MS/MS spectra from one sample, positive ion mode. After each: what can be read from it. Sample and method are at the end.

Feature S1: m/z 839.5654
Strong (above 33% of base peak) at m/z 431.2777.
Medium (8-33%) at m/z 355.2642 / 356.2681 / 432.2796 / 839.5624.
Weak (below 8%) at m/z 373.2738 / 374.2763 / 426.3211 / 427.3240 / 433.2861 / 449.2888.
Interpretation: The ion is C48H80NaO10+. Estimated probability 1.00. Observed at 210 s.
Annotated peaks: 839.5624 = C48H80NaO10+ (precursor); 431.2777 = C24H40NaO5+; 373.2738 = C24H37O3+; 356.2681 = C22H37NaO2+•; 355.2642 = C24H35O2+

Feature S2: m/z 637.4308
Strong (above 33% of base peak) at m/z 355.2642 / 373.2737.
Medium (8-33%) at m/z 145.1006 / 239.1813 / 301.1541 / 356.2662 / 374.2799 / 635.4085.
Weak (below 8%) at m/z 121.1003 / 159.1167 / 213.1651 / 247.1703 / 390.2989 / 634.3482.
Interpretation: The ion is C36H61O9+. Estimated probability 0.93. Observed at 211 s.
Annotated peaks: 373.2737 = C24H37O3+; 355.2642 = C24H35O2+; 247.1703 = C16H23O2+; 159.1167 = C12H15+; 145.1006 = C11H13+

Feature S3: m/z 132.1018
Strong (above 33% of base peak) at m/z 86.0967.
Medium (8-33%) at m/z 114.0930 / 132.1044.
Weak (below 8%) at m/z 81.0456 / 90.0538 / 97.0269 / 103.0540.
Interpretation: Ion C6H14NO2+, likely [M+H]+ of C6H13NO2; structure open. Estimated probability 0.99. Observed at 34 s.
Possible structures for C6H13NO2 [M+H]+ (probability): Leucine, CC(C)CC(N)C(=O)O: 16%; Isoleucine, CCC(C)C(N)C(=O)O: 4%; none of these: 80%
Annotated peaks: 86.0967 = C5H12N+

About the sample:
Organism or sample type: Homo sapiens
MS platform: maXis
Preparation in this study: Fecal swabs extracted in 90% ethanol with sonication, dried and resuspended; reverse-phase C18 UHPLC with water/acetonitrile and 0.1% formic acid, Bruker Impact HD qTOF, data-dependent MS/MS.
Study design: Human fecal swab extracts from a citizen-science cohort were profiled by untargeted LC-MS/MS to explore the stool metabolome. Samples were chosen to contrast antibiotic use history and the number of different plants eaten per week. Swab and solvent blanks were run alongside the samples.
Material: feces (swab extract)
Extract: 90% ethanol
Project: AMG 500 09202016
